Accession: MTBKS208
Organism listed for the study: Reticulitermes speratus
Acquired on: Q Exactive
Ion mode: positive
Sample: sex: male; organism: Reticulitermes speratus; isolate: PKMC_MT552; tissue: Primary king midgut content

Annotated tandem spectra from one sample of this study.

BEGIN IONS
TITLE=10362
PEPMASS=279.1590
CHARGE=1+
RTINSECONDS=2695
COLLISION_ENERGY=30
57.0708 8 C4H9+
135.9457 10
149.0237 100 C8H5O3+
150.0269 7
153.9564 7
160.9898 4
177.9928 4
179.0005 7
191.0707 8 C11H11O3+ (C5H12O lost)
209.0811 10 C11H13O4+ (C5H10 lost)
221.0473 5
END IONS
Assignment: Ion C16H23O4+, likely [M+H]+ of C16H22O4; structure open. Likely class: Benzene and substituted derivatives. Estimated probability 1.00.
Possible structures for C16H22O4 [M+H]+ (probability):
Dibutyl phthalate, CCCCOC(=O)c1ccccc1C(=O)OCCCC, p=30%
Diisobutyl phthalate, CC(C)COC(=O)c1ccccc1C(=O)OCC(C)C, p=9%
other, p=61%

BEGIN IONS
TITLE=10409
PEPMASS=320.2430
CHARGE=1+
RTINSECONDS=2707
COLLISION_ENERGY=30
59.0500 4 C3H7O+
69.0708 23 C5H9+
109.1020 5 C8H13+
111.1175 100 C8H15+
112.1208 9
122.9250 7
129.1278 17 C8H17O+
149.0236 17
199.1698 10 C12H23O2+
END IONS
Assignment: Ion C16H34NO5+, likely [M+NH4]+ of C16H30O5; structure open. Estimated probability 0.95.

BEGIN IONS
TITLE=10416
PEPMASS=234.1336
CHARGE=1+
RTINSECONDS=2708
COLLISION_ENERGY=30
71.9525 5
89.0604 4 C4H9O2+
101.0603 12 C5H9O2+
111.0448 16 C6H7O2+
129.0551 8 C6H9O3+
155.0708 24 C8H11O3+ (C2H9NO2 lost)
173.0813 52 C8H13O4+ (C2H7NO lost)
174.0851 6
199.0968 6 C10H15O4+ (H2O + NH3 lost)
217.1074 100 C10H17O5+ (NH3 lost)
218.1110 13
END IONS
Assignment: The ion is C10H20NO5+. Estimated probability 1.00.

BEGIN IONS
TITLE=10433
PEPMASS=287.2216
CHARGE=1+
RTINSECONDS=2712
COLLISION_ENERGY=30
69.0707 57 C5H9+
111.1175 100 C8H15+
112.1207 8
END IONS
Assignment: Neutral formula C16H30O4 ([M+H]+); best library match 2,2,4-Trimethyl-1,3-pentadienol diisobutyrate, SMILES CC(C)C(=O)OCC(C)(C)C(OC(=O)C(C)C)C(C)C. Isomers are not excluded. Compound class: Carboxylic acids and derivatives.

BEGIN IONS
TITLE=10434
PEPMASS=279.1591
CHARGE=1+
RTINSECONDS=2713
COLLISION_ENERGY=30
57.0708 8 C4H9+
135.9458 10
149.0237 100 C8H5O3+
150.0271 8
153.9562 6
160.9900 4
179.0007 6
191.0706 8 C11H11O3+ (C5H12O lost)
209.0812 12 C11H13O4+ (C5H10 lost)
221.0476 5
END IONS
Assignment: Ion C16H23O4+, likely [M+H]+ of C16H22O4; structure open. Likely class: Benzene and substituted derivatives. Estimated probability 1.00.
Possible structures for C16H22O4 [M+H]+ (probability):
Dibutyl phthalate, CCCCOC(=O)c1ccccc1C(=O)OCCCC, p=30%
Diisobutyl phthalate, CC(C)COC(=O)c1ccccc1C(=O)OCC(C)C, p=9%
other, p=61%

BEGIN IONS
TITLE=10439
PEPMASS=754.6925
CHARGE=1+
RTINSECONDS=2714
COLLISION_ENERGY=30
57.0707 100 C4H9+
69.0707 29 C5H9+
71.0180 30
71.0863 52 C5H11+
81.0707 51 C6H9+
83.0863 27 C6H11+
85.1019 31 C6H13+
95.0863 90 C7H11+
109.1019 47 C8H13+
125.0076 32 C2H5O6+
382.7086 31
427.9930 36
443.5336 32
481.4233 65
482.4318 56
509.4576 51 C32H61O4+
678.7092 36
END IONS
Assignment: Ion formula probably C46H92NO6+.

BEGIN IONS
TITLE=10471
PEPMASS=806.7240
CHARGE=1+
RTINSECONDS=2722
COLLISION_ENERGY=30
57.0708 37 C4H9+
67.0549 27 C5H7+
69.0707 45 C5H9+
71.0863 34 C5H11+
81.0706 83 C6H9+
83.0862 59 C6H11+
85.1019 23 C6H13+
95.0864 100 C7H11+
97.1019 40 C7H13+
107.0866 26 C8H11+
109.1021 83 C8H13+
111.1173 29 C8H15+
121.1021 47 C9H13+
123.1174 51 C9H15+
135.1172 69 C10H15+
137.1333 27 C10H17+
265.2528 27 C18H33O+
507.4404 64
508.4432 23
535.4728 62 C34H63O4+
536.4783 34
575.4988 32
END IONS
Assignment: Ion formula probably C50H96NO6+.

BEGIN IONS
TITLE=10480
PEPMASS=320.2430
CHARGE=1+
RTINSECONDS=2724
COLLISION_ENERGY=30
69.0708 24 C5H9+
111.1175 100 C8H15+
112.1209 8
122.9247 5
129.1278 18 C8H17O+
149.0237 12
199.1698 12 C12H23O2+
END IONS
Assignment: Ion C16H34NO5+, likely [M+NH4]+ of C16H30O5; structure open. Estimated probability 0.95.

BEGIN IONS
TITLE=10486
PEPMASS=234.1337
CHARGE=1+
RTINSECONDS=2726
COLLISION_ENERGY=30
57.0708 5 C4H9+
71.9525 5
89.0602 10 C4H9O2+
101.0602 15 C5H9O2+
111.0446 17 C6H7O2+
129.0549 8 C6H9O3+
151.9395 4
155.0708 32 C8H11O3+ (C2H9NO2 lost)
173.0813 61 C8H13O4+ (C2H7NO lost)
174.0847 5
199.0971 8 C10H15O4+ (H2O + NH3 lost)
217.1074 100 C10H17O5+ (NH3 lost)
218.1107 11
END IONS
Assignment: The ion is C10H20NO5+. Estimated probability 1.00.

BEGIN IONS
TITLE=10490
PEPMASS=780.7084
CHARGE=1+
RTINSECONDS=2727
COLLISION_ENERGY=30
57.0708 66 C4H9+
67.0551 40 C5H7+
69.0707 35 C5H9+
71.0862 63 C5H11+
81.0705 66 C6H9+
83.0862 38 C6H11+
85.1019 40 C6H13+
95.0863 100 C7H11+
97.1018 17 C7H13+
109.1018 71 C8H13+
111.0807 23 C7H11O+
121.1018 44 C9H13+
123.1175 38 C9H15+
135.1171 39 C10H15+
137.1333 24 C10H17+
282.9398 17
481.4238 18
509.4541 52
510.4576 20
521.4559 26
535.4709 30
761.3099 17
END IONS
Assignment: Ion C48H94NO6+, likely [M+NH4]+ of C48H90O6; structure open. Likely class: Glycerolipids. Estimated probability 0.95.

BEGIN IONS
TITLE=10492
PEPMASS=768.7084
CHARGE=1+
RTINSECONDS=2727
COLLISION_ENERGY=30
57.0508 21
57.0707 57 C4H9+
69.0709 34 C5H9+
71.0865 34 C5H11+
81.0707 100 C6H9+
83.0862 36 C6H11+
95.0861 92 C7H11+
97.1018 65 C7H13+
109.1018 66 C8H13+
111.1178 26 C8H15+
123.1169 41 C9H15+
137.1329 29 C10H17+
253.2933 24
428.4509 28
463.0221 30
470.4497 24
509.4564 57 C32H61O4+
523.4721 52 C33H63O4+
580.0601 25
698.6295 37 C42H84NO6+ (C5H10 lost)
END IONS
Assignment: The ion is C47H94NO6+. Likely class: Glycerolipids. Estimated probability 1.00.

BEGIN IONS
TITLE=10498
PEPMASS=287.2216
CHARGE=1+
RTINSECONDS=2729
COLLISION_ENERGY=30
69.0707 55 C5H9+
111.1175 100 C8H15+
112.1207 8
END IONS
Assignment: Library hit: 2,2,4-Trimethyl-1,3-pentadienol diisobutyrate; C16H30O4; [M+H]+; CC(C)C(=O)OCC(C)(C)C(OC(=O)C(C)C)C(C)C. Belongs to Carboxylic acids and derivatives.

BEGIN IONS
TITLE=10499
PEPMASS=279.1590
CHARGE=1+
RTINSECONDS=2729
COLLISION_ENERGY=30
57.0708 8 C4H9+
135.9458 12
149.0237 100 C8H5O3+
150.0269 8
153.9562 8
160.9895 5
177.9924 5
179.0006 7
191.0706 9 C11H11O3+ (C5H12O lost)
209.0811 14 C11H13O4+ (C5H10 lost)
221.0472 6
END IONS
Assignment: Ion C16H23O4+, likely [M+H]+ of C16H22O4; structure open. Likely class: Benzene and substituted derivatives. Estimated probability 1.00.
Possible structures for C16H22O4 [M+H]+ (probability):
Dibutyl phthalate, CCCCOC(=O)c1ccccc1C(=O)OCCCC, p=30%
Diisobutyl phthalate, CC(C)COC(=O)c1ccccc1C(=O)OCC(C)C, p=9%
other, p=61%

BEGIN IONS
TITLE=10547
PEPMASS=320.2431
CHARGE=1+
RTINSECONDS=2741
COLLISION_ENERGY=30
69.0708 25 C5H9+
109.1018 4 C8H13+
111.1174 100 C8H15+
112.1208 6
122.9252 7
129.1281 20 C8H17O+
149.0236 12
199.1702 13 C12H23O2+
END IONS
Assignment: Ion C16H34NO5+, likely [M+NH4]+ of C16H30O5; structure open. Estimated probability 0.95.

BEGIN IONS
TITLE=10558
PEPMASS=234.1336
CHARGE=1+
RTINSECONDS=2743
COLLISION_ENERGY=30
89.0602 6 C4H9O2+
101.0603 15 C5H9O2+
109.1019 4 C8H13+
111.0446 18 C6H7O2+
129.0552 5 C6H9O3+
155.0710 24 C8H11O3+ (C2H9NO2 lost)
173.0813 58 C8H13O4+ (C2H7NO lost)
199.0969 6 C10H15O4+ (H2O + NH3 lost)
217.1075 100 C10H17O5+ (NH3 lost)
217.1287 4
218.1113 18
END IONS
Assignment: The ion is C10H20NO5+. Estimated probability 1.00.

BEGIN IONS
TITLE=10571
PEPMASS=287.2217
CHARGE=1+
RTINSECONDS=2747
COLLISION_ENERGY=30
69.0708 57 C5H9+
111.1175 100 C8H15+
112.1207 9
END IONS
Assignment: [M+H]+ of 2,2,4-Trimethyl-1,3-pentadienol diisobutyrate (C16H30O4); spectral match. CC(C)C(=O)OCC(C)(C)C(OC(=O)C(C)C)C(C)C. Belongs to Organic acids and derivatives / Carboxylic acids and derivatives.

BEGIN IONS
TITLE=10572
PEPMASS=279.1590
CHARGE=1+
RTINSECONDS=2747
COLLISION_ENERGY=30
57.0708 7 C4H9+
135.9458 11
149.0237 100 C8H5O3+
150.0271 8
153.9562 8
160.9896 5
177.9926 4
179.0006 7
191.0706 8 C11H11O3+ (C5H12O lost)
209.0814 13 C11H13O4+ (C5H10 lost)
221.0475 5
END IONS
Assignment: Ion C16H23O4+, likely [M+H]+ of C16H22O4; structure open. Likely class: Benzene and substituted derivatives. Estimated probability 1.00.
Possible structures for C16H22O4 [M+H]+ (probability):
Dibutyl phthalate, CCCCOC(=O)c1ccccc1C(=O)OCCCC, p=30%
Diisobutyl phthalate, CC(C)COC(=O)c1ccccc1C(=O)OCC(C)C, p=9%
other, p=61%

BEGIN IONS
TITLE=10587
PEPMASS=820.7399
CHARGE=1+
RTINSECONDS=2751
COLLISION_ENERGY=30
57.0707 15 C4H9+
67.0551 29 C5H7+
69.0708 36 C5H9+
71.0861 16 C5H11+
81.0707 42 C6H9+
83.0863 39 C6H11+
95.0863 58 C7H11+
97.1019 36 C7H13+
109.1019 58 C8H13+
111.1176 19 C8H15+
121.1018 27 C9H13+
123.1174 17 C9H15+
135.1168 21 C10H15+
149.1328 11 C11H17+
265.2533 21 C18H33O+
521.4570 100 C33H61O4+
522.4593 34
549.4885 17 C35H65O4+
550.4905 11
575.5038 14 C37H67O4+
603.5371 31 C39H71O4+
604.5352 17
END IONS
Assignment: [M+NH4]+ of TG 48:2, C51H94O6 (rule-based lipid annotation).

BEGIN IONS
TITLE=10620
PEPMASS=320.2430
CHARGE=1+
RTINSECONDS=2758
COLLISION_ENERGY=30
69.0708 32 C5H9+
111.1175 100 C8H15+
112.1210 8
122.9251 5
129.1279 20 C8H17O+
149.0237 14
199.1694 15 C12H23O2+
END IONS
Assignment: Ion C16H34NO5+, likely [M+NH4]+ of C16H30O5; structure open. Estimated probability 0.95.

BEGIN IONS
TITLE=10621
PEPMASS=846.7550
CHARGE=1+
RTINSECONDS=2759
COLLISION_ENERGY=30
67.0551 62 C5H7+
69.0708 46 C5H9+
81.0706 91 C6H9+
83.0866 24 C6H11+
88.8715 19
90.8926 20
95.0862 100 C7H11+
97.1022 41 C7H13+
107.0868 21 C8H11+
109.1020 61 C8H13+
121.1017 30 C9H13+
123.1174 32 C9H15+
135.1171 34 C10H15+
188.2247 25
547.4724 70 C35H63O4+
549.4877 49 C35H65O4+
740.8568 24
END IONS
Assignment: Ion C53H100NO6+, likely [M+NH4]+ of C53H96O6; structure open. Likely class: Glycerolipids. Estimated probability 0.91.
